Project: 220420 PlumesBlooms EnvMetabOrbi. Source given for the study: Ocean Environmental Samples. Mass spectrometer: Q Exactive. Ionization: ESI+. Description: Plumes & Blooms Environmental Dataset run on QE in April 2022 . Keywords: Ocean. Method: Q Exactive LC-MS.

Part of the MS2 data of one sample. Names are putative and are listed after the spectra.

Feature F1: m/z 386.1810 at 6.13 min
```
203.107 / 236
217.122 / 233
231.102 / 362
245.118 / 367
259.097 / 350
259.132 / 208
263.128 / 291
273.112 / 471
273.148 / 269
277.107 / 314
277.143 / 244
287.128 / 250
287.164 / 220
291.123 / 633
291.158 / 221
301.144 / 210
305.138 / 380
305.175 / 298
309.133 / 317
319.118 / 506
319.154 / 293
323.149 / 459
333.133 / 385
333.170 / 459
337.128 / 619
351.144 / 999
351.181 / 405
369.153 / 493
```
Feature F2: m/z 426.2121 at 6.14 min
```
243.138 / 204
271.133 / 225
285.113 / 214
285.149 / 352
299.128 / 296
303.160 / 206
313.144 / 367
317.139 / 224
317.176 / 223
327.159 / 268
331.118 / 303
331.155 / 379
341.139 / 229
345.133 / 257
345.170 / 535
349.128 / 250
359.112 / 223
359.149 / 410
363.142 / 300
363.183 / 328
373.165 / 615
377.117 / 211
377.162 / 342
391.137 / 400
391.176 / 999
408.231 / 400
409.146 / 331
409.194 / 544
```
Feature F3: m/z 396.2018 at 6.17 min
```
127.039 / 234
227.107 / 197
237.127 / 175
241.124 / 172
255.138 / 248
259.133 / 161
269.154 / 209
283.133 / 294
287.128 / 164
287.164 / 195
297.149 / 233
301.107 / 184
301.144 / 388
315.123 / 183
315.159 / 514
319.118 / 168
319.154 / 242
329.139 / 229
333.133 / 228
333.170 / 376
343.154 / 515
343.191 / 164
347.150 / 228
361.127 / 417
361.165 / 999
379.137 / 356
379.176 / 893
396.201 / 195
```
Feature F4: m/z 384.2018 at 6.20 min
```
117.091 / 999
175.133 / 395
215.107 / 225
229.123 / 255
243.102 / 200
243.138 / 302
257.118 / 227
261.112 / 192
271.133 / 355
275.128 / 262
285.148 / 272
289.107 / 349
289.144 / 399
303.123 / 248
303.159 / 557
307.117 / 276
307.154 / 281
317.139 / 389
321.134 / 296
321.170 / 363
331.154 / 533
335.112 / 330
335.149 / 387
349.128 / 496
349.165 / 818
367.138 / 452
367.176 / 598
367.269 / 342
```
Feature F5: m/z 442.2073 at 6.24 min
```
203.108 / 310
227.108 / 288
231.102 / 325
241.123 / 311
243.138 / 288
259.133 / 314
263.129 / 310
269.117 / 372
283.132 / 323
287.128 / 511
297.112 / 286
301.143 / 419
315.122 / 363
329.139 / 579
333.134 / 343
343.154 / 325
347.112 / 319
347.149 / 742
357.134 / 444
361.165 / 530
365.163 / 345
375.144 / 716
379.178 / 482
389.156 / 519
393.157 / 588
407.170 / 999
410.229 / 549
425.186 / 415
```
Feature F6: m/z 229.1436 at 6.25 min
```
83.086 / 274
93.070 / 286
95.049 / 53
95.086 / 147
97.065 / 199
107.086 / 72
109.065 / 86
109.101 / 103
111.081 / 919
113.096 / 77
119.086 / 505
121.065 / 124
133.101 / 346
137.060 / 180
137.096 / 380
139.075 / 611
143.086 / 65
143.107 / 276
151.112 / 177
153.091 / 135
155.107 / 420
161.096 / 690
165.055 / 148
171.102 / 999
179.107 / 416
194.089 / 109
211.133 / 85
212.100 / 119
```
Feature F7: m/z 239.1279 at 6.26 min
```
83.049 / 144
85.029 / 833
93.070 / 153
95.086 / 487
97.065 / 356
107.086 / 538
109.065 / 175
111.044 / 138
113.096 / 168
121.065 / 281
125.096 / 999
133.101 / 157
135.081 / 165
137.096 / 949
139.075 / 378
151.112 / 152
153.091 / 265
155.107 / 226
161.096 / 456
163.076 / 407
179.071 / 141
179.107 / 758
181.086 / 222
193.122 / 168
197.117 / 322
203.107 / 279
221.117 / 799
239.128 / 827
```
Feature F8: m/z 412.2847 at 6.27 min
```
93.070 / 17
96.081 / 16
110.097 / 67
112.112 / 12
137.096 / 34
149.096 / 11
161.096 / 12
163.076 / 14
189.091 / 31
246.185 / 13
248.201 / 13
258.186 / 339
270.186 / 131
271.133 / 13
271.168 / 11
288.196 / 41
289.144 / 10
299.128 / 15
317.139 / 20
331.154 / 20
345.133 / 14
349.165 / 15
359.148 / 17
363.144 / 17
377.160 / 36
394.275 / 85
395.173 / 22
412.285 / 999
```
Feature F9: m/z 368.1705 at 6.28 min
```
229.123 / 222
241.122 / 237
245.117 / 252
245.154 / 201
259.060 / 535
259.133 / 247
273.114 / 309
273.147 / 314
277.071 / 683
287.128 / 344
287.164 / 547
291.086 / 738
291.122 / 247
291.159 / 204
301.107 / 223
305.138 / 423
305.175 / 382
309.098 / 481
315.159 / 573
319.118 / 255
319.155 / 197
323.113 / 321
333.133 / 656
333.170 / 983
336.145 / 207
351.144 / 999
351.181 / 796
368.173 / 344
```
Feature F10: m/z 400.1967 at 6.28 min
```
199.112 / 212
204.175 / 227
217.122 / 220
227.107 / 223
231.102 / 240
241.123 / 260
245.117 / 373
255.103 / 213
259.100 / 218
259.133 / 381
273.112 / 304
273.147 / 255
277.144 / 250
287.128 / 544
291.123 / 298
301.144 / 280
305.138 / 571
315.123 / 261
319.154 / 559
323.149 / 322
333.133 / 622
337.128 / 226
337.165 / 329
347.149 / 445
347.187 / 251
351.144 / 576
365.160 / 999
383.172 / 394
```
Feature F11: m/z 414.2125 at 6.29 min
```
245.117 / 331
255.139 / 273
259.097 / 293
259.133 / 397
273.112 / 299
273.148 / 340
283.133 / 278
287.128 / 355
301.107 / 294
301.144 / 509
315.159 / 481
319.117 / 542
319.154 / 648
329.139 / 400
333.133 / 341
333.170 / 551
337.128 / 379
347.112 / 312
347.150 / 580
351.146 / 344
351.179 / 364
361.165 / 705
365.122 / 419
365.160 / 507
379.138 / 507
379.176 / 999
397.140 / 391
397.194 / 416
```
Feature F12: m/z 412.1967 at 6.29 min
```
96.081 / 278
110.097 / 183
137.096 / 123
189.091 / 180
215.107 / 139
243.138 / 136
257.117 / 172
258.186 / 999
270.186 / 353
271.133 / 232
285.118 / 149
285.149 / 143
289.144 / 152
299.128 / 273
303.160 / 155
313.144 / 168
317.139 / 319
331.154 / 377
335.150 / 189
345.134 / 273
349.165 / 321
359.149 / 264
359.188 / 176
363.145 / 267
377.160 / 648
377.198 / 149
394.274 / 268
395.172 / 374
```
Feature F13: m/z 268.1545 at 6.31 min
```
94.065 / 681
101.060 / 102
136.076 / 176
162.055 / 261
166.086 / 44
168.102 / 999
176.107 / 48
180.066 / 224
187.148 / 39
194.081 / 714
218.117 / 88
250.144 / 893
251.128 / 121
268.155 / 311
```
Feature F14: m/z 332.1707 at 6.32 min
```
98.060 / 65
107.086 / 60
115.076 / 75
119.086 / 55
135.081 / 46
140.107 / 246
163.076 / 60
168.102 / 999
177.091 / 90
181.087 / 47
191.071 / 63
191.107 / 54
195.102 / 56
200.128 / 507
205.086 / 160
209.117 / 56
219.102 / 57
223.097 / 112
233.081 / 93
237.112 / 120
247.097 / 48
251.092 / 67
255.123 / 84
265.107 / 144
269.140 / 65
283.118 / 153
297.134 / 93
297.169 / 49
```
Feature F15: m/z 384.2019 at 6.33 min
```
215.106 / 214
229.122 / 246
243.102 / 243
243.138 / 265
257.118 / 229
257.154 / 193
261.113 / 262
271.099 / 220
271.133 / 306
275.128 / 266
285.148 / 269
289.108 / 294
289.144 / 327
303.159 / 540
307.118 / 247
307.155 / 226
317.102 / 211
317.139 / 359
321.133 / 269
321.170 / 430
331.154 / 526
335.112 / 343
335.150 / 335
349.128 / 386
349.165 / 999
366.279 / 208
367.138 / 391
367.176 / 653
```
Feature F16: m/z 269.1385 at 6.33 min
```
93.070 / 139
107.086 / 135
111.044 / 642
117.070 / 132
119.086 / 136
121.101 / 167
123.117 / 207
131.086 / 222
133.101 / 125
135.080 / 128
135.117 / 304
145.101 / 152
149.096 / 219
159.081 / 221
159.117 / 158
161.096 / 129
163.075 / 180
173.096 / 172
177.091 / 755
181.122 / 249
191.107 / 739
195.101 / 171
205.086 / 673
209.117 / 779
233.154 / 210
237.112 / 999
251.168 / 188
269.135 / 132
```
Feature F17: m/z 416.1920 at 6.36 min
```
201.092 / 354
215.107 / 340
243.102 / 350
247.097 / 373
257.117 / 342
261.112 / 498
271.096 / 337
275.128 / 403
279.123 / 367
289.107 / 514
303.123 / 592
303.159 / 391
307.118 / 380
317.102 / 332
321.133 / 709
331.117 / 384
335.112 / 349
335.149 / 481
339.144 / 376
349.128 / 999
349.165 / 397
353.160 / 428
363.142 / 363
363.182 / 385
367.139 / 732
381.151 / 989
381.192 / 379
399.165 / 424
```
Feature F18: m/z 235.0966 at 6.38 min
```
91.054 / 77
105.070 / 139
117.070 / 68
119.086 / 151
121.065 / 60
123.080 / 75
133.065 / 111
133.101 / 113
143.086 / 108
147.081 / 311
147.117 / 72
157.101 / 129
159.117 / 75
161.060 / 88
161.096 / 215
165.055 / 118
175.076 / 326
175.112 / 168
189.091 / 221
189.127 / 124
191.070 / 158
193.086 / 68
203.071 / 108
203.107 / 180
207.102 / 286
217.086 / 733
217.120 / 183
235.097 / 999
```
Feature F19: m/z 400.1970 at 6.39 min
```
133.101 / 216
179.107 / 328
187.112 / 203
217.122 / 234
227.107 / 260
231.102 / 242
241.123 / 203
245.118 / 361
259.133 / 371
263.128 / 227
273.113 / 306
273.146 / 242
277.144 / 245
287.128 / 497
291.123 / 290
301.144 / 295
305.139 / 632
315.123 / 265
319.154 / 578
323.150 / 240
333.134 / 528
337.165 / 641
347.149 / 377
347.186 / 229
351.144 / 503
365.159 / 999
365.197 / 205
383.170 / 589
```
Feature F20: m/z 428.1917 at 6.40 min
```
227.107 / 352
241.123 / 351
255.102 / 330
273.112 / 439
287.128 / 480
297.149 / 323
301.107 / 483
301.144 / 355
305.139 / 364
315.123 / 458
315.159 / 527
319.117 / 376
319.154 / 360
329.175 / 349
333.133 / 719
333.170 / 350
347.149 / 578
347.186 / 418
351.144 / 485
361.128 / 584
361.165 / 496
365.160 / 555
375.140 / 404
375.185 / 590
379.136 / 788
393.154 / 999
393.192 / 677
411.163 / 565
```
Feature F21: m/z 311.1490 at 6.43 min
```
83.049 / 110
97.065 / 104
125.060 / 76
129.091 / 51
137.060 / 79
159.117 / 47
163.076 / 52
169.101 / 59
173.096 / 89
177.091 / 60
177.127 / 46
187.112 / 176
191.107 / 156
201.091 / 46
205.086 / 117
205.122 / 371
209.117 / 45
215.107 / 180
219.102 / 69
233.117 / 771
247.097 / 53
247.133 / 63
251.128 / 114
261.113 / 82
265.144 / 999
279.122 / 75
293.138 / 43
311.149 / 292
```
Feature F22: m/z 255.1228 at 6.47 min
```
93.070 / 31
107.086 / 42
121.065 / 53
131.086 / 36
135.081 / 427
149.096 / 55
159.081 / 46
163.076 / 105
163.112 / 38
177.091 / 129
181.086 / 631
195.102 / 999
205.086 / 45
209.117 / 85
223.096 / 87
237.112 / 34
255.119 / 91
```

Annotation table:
F1 (386.1810): Fragments: 351.144 C18H23O7+, 337.128 C17H21O7+, 323.149 C17H23O6+, 319.118 C17H19O6+, 291.123 C16H19O5+, 273.112 C16H17O4+. Likely formula C18H24O8 ([M+NH4]+, ion C18H28NO8+).
F2 (426.2121): Likely formula C21H28O8 ([M+NH4]+, ion C21H32NO8+).
F3 (396.2018): Likely formula C20H26O7 ([M+NH4]+, ion C20H30NO7+).
F4 (384.2018): Peaks explained: 367.176 C19H27O7+, 349.165 C19H25O6+, 331.154 C19H23O5+, 303.159 C18H23O4+, 289.144 C17H21O4+, 117.091 C6H13O2+. Likely formula C19H26O7 ([M+NH4]+, ion C19H30NO7+).
F5 (442.2073): Likely formula C21H28O9 ([M+NH4]+, ion C21H32NO9+).
F6 (229.1436): Fragment formulas: 171.102 C9H15O3+, 161.096 C11H13O+, 111.081 C7H11O+. Likely formula C12H20O4 ([M+H]+, ion C12H21O4+).
F7 (239.1279): Fragments: 137.096 C9H13O+, 125.096 C8H13O+, 85.029 C4H5O2+. Likely formula C13H18O4 ([M+H]+, ion C13H19O4+).
F8 (412.2847): Fragment formulas: 270.186 C18H24NO+, 258.186 C17H24NO+. The ion is C26H38NO3+.
F9 (368.1705): The ion is C18H26NO7+. Another ion of the same compound would help confirm this.
F10 (400.1967): The ion is C19H30NO8+.
F11 (414.2125): Peaks explained: 379.176 C20H27O7+, 361.165 C20H25O6+, 347.150 C19H23O6+, 333.170 C19H25O5+, 319.154 C18H23O5+, 319.117 C17H19O6+. Likely formula C20H28O8 ([M+NH4]+, ion C20H32NO8+).
F12 (412.1967): The ion is C20H30NO8+.
F13 (268.1545): Assigned ions: 250.144 C14H20NO3+, 168.102 C9H14NO2+. The ion is C14H22NO4+.
F14 (332.1707): Assigned ions: 205.086 C12H13O3+, 200.128 C10H18NO3+, 168.102 C9H14NO2+. Tentative composition C15H26NO7+.
F15 (384.2019): Likely formula C19H26O7 ([M+NH4]+, ion C19H30NO7+).
F16 (269.1385): Fragments: 237.112 C13H17O4+, 209.117 C12H17O3+, 191.107 C12H15O2+, 177.091 C11H13O2+. The ion is C14H21O5+.
F17 (416.1920): Main product ions: 367.139 C18H23O8+, 349.128 C18H21O7+, 335.149 C18H23O6+, 321.133 C17H21O6+, 303.123 C17H19O5+, 289.107 C16H17O5+. Likely formula C19H26O9 ([M+NH4]+, ion C19H30NO9+).
F18 (235.0966): Assigned ions: 217.086 C13H13O3+, 207.102 C12H15O3+, 175.076 C11H11O2+, 147.081 C10H11O+. The ion is C13H15O4+.
F19 (400.1970): Likely formula C19H26O8 ([M+NH4]+, ion C19H30NO8+).
F20 (428.1917): Main product ions: 393.154 C20H25O8+, 365.160 C19H25O7+, 361.128 C19H21O7+, 347.149 C19H23O6+, 333.133 C18H21O6+, 315.159 C19H23O4+. Likely formula C20H26O9 ([M+NH4]+, ion C20H30NO9+).
F21 (311.1490): Likely formula C16H22O6 ([M+H]+, ion C16H23O6+).
F22 (255.1228): Fragment formulas: 223.096 C12H15O4+, 195.102 C11H15O3+, 181.086 C10H13O3+, 177.091 C11H13O2+, 163.076 C10H11O2+, 135.081 C9H11O+. Likely formula C13H18O5 ([M+H]+, ion C13H19O5+).
